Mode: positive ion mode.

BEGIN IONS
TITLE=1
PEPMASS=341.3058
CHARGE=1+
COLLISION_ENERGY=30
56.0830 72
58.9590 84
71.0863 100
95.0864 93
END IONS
Composition C21H41O3+; not identified further. Eluted at 103 s.
Peaks:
m/z 95.0864 C7H11+
m/z 71.0863 C5H11+

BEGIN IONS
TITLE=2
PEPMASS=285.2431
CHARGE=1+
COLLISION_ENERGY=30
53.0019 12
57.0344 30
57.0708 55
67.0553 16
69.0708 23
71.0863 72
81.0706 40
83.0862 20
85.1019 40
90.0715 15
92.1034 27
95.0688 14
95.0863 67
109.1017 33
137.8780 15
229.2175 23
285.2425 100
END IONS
Composition C17H33O3+; not identified further. Class: Glycerolipids. Eluted at 104 s.
Peaks:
m/z 285.2425 C17H33O3+ precursor
m/z 229.2175 C14H29O2+ (loss of C3H4O)
m/z 109.1017 C8H13+
m/z 95.0863 C7H11+
m/z 85.1019 C6H13+
m/z 83.0862 C6H11+
m/z 81.0706 C6H9+
m/z 71.0863 C5H11+
m/z 69.0708 C5H9+
m/z 67.0553 C5H7+
m/z 57.0708 C4H9+
m/z 57.0344 C3H5O+
m/z 53.0019 C3HO+

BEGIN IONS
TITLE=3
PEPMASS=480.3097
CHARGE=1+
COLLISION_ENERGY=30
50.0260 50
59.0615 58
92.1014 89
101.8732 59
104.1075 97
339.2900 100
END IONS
Fragments are those of a lysophosphatidylethanolamine. Mass fits LPE 18:1, C23H46NO7P, as [M+H]+. Eluted at 106 s.
Peaks:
m/z 339.2900 C21H39O3+

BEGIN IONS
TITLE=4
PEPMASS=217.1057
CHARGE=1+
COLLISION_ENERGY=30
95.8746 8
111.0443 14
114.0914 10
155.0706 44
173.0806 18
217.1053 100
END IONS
Not annotated. Eluted at 108 s.

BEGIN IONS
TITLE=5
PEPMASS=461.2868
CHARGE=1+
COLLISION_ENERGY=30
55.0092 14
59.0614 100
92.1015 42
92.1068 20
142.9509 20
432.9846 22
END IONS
No annotation. Eluted at 111 s.

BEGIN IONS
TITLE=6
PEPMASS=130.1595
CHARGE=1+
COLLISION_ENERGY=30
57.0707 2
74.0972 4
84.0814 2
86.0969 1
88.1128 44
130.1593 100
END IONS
Composition C8H20N+; not identified further. Class: Organonitrogen compounds. Eluted at 111 s.
Peaks:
m/z 130.1593 C8H20N+ precursor
m/z 88.1128 C5H14N+ (loss of C3H6)
m/z 74.0972 C4H12N+ (loss of C4H8)

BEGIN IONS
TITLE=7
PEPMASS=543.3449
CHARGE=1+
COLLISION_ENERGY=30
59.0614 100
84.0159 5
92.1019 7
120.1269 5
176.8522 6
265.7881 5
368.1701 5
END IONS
No confident match or formula. Eluted at 113 s.

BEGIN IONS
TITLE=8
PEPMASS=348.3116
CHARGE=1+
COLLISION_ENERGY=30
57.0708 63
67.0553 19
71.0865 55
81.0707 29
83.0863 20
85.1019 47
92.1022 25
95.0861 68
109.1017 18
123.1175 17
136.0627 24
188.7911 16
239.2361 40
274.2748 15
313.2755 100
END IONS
Tentative: MG 16:0 (C19H38O4, [M+NH4]+). Branching and the place of the chain on the backbone are not determined. Belongs to monoacylglycerol. Eluted at 114 s.
Peaks:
m/z 313.2755 C19H37O3+ (loss of H2O + NH3)
m/z 123.1175 C9H15+
m/z 109.1017 C8H13+
m/z 95.0861 C7H11+
m/z 85.1019 C6H13+
m/z 83.0863 C6H11+
m/z 81.0707 C6H9+
m/z 71.0865 C5H11+

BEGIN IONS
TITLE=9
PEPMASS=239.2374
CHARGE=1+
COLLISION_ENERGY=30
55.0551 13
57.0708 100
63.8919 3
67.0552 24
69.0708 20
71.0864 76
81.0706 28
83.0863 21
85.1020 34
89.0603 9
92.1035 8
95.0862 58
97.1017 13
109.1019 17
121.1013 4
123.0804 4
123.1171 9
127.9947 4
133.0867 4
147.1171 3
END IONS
Composition C16H31O+; not identified further. Class: Fatty Acyls. Eluted at 114 s.
Peaks:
m/z 123.1171 C9H15+
m/z 121.1013 C9H13+
m/z 109.1019 C8H13+
m/z 97.1017 C7H13+
m/z 95.0862 C7H11+
m/z 85.1020 C6H13+
m/z 83.0863 C6H11+
m/z 81.0706 C6H9+
m/z 71.0864 C5H11+
m/z 69.0708 C5H9+
m/z 67.0552 C5H7+
m/z 57.0708 C4H9+
m/z 55.0551 C4H7+

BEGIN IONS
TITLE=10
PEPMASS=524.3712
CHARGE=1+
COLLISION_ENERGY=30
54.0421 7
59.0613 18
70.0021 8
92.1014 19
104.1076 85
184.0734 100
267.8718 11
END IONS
Level 3: LPC 18:0 | C26H54NO7P | [M+H]+. Eluted at 116 s.
Peaks:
m/z 184.0734 C5H15NO4P+
m/z 104.1076 C5H14NO+

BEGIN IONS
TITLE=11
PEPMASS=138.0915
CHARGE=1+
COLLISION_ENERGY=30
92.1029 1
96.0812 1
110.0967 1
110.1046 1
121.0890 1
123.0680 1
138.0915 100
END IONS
Composition C8H12NO+; not identified further. Eluted at 117 s.
Peaks:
m/z 138.0915 C8H12NO+ precursor
m/z 123.0680 C7H9NO+•
m/z 121.0890 C8H11N+•
m/z 110.0967 C7H12N+ (loss of CO)
m/z 96.0812 C6H10N+ (loss of C2H2O)

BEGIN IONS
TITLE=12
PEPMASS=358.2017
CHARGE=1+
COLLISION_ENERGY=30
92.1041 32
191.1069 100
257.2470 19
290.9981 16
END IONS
Composition C21H28NO4+; not identified further. Eluted at 119 s.
Peaks:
m/z 191.1069 C12H15O2+

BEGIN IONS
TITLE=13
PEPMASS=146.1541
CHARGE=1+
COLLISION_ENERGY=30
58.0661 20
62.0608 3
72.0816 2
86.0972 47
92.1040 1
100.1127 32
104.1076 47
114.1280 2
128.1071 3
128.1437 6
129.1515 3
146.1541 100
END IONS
Ion C8H20NO+, likely [M+H]+ of C8H19NO; structure open. Class: Organonitrogen compounds. Eluted at 121 s.
Peaks:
m/z 146.1541 C8H20NO+ precursor
m/z 128.1437 C8H18N+ (loss of H2O)
m/z 104.1076 C5H14NO+ (loss of C3H6)
m/z 100.1127 C6H14N+ (loss of C2H6O)
m/z 86.0972 C5H12N+ (loss of C3H8O)
m/z 72.0816 C4H10N+ (loss of C4H10O)
m/z 62.0608 C2H8NO+ (loss of C6H12)
m/z 58.0661 C3H8N+ (loss of C5H12O)
Chance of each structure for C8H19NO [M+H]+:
N-ethyl-N-propylpropan-1-amine oxide, CCC[N+]([O-])(CC)CCC, p=31%
CCCC[N+](C)([O-])CCC (in silico), p=6%
not listed, p=63%

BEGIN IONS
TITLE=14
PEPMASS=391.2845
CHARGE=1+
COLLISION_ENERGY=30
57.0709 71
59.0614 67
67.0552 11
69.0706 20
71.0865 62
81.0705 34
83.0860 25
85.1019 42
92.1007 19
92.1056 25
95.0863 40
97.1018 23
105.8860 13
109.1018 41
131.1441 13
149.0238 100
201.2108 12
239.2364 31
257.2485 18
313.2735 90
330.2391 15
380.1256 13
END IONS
Composition C24H39O4+; not identified further. Eluted at 121 s.
Peaks:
m/z 257.2485 C16H33O2+
m/z 149.0238 C8H5O3+
m/z 131.1441 C8H19O+
m/z 109.1018 C8H13+
m/z 97.1018 C7H13+
m/z 95.0863 C7H11+
m/z 85.1019 C6H13+
m/z 83.0860 C6H11+
m/z 81.0705 C6H9+
m/z 71.0865 C5H11+
m/z 69.0706 C5H9+
m/z 67.0552 C5H7+
m/z 57.0709 C4H9+

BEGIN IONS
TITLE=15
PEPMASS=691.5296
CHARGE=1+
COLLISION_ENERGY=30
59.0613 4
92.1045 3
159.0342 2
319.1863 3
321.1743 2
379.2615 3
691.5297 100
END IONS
Unassigned. Eluted at 122 s.

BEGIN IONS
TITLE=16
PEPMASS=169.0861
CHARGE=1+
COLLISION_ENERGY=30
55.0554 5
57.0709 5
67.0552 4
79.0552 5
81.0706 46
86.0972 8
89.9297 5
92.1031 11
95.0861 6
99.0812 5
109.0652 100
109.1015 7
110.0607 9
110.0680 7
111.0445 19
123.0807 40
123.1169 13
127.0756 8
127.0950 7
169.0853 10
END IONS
Composition C9H13O3+; not identified further. Eluted at 122 s.
Peaks:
m/z 169.0853 C9H13O3+ precursor
m/z 127.0756 C7H11O2+ (loss of C2H2O)
m/z 123.0807 C8H11O+ (loss of CH2O2)
m/z 111.0445 C6H7O2+ (loss of C3H6O)
m/z 109.0652 C7H9O+ (loss of C2H4O2)
m/z 99.0812 C6H11O+ (loss of C3H2O2)
m/z 95.0861 C7H11+ (loss of C2H2O3)
m/z 81.0706 C6H9+ (loss of C3H4O3)
m/z 79.0552 C6H7+ (loss of C3H6O3)
m/z 57.0709 C4H9+
m/z 55.0554 C4H7+

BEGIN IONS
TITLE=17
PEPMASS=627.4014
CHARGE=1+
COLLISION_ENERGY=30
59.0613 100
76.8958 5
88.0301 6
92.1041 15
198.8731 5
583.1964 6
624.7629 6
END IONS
Unassigned. Eluted at 124 s.

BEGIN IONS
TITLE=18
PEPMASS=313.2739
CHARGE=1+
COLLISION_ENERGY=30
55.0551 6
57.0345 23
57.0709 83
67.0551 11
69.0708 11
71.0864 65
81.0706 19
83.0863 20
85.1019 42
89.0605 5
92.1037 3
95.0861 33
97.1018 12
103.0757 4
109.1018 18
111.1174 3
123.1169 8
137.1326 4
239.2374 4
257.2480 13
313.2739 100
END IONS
Composition C19H37O3+; not identified further. Class: Glycerolipids. Eluted at 126 s.
Peaks:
m/z 313.2739 C19H37O3+ precursor
m/z 257.2480 C16H33O2+ (loss of C3H4O)
m/z 239.2374 C16H31O+ (loss of C3H6O2)
m/z 137.1326 C10H17+
m/z 123.1169 C9H15+
m/z 109.1018 C8H13+
m/z 103.0757 C5H11O2+
m/z 97.1018 C7H13+
m/z 95.0861 C7H11+
m/z 85.1019 C6H13+
m/z 83.0863 C6H11+
m/z 81.0706 C6H9+
m/z 71.0864 C5H11+
m/z 69.0708 C5H9+
m/z 67.0551 C5H7+
m/z 57.0709 C4H9+
m/z 57.0345 C3H5O+
m/z 55.0551 C4H7+

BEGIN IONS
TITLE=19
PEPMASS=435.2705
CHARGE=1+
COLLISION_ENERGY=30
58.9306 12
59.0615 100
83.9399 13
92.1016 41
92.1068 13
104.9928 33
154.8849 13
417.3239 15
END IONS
Not annotated. Eluted at 128 s.

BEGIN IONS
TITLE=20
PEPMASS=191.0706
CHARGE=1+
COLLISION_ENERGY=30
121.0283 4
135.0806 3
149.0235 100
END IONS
Composition C11H11O3+; not identified further. Eluted at 129 s.
Peaks:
m/z 149.0235 C8H5O3+ (loss of C3H6)
Chance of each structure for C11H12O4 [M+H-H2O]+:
2-propoxycarbonylbenzoic acid, CCCOC(=O)c1ccccc1C(=O)O, p=40%
not listed, p=60%

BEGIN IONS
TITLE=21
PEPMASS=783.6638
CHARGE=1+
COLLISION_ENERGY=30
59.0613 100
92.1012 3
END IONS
Unknown. Eluted at 130 s.

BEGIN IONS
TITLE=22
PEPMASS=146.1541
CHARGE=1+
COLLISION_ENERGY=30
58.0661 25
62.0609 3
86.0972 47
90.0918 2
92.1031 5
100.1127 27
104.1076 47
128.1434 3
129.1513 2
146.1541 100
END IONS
Ion C8H20NO+, likely [M+H]+ of C8H19NO; structure open. Class: Organonitrogen compounds. Eluted at 130 s.
Peaks:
m/z 146.1541 C8H20NO+ precursor
m/z 128.1434 C8H18N+ (loss of H2O)
m/z 104.1076 C5H14NO+ (loss of C3H6)
m/z 100.1127 C6H14N+ (loss of C2H6O)
m/z 90.0918 C4H12NO+ (loss of C4H8)
m/z 86.0972 C5H12N+ (loss of C3H8O)
m/z 62.0609 C2H8NO+ (loss of C6H12)
m/z 58.0661 C3H8N+ (loss of C5H12O)
Chance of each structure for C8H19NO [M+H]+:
N-ethyl-N-propylpropan-1-amine oxide, CCC[N+]([O-])(CC)CCC, p=31%
CCCC[N+](C)([O-])CCC (in silico), p=6%
not listed, p=63%

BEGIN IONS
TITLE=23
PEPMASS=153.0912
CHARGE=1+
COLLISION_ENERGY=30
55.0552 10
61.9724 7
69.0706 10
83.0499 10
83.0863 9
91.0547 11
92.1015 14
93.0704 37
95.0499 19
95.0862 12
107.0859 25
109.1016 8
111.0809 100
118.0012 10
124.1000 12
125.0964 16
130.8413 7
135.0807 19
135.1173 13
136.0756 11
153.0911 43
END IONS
Composition C9H13O2+; not identified further. Eluted at 133 s.
Peaks:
m/z 153.0911 C9H13O2+ precursor
m/z 135.0807 C9H11O+ (loss of H2O)
m/z 125.0964 C8H13O+ (loss of CO)
m/z 111.0809 C7H11O+ (loss of C2H2O)
m/z 109.1016 C8H13+ (loss of CO2)
m/z 107.0859 C8H11+ (loss of CH2O2)
m/z 95.0862 C7H11+ (loss of C2H2O2)
m/z 95.0499 C6H7O+ (loss of C3H6O)
m/z 93.0704 C7H9+ (loss of C2H4O2)
m/z 91.0547 C7H7+ (loss of C2H6O2)
m/z 83.0863 C6H11+ (loss of C3H2O2)
m/z 83.0499 C5H7O+ (loss of C4H6O)
m/z 69.0706 C5H9+ (loss of C4H4O2)
m/z 55.0552 C4H7+ (loss of C5H6O2)
Chance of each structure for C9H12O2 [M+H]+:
2-Propenyl 2,4-hexadienoate, C=CCOC(=O)C=CC=CC, p=8%
[(2Z,4Z)-hepta-2,4,6-trienyl] acetate, C=CC=CC=CCOC(C)=O, p=3%
not listed, p=89%

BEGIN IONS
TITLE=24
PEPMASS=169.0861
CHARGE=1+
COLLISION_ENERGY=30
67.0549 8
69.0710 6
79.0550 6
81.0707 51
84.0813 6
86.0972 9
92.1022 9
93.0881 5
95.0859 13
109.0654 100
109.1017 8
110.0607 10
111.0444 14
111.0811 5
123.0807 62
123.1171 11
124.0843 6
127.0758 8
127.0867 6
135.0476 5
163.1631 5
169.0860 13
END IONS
Ion C9H13O3+, likely [M+H]+ of C9H12O3; structure open. Eluted at 134 s.
Peaks:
m/z 169.0860 C9H13O3+ precursor
m/z 127.0758 C7H11O2+ (loss of C2H2O)
m/z 123.0807 C8H11O+ (loss of CH2O2)
m/z 111.0811 C7H11O+ (loss of C2H2O2)
m/z 111.0444 C6H7O2+ (loss of C3H6O)
m/z 109.0654 C7H9O+ (loss of C2H4O2)
m/z 95.0859 C7H11+ (loss of C2H2O3)
m/z 81.0707 C6H9+ (loss of C3H4O3)
m/z 79.0550 C6H7+ (loss of C3H6O3)
m/z 69.0710 C5H9+
m/z 67.0549 C5H7+
Chance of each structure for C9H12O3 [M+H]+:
3-methyl-2-(3-oxobutyl)-2H-furan-5-one, CC(=O)CCC1OC(=O)C=C1C, p=40%
3,5-dimethyl-5-(2-oxopropyl)furan-2-one, CC(=O)CC1(C)C=C(C)C(=O)O1, p=10%
CC(=O)CCC1=C(C)COC1=O (in silico), p=5%
not listed, p=45%

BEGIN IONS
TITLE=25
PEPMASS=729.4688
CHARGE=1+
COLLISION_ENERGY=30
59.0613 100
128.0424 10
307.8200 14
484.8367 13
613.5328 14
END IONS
No confident match or formula. Eluted at 137 s.

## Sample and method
Organism or sample type: Homo sapiens
Acquired on: Thermo Q Exactive Orbitrap
Method: positive ion mode, C18 reversed phase
Material: melanoma cells
Extract: methanol
Strain: A375
Run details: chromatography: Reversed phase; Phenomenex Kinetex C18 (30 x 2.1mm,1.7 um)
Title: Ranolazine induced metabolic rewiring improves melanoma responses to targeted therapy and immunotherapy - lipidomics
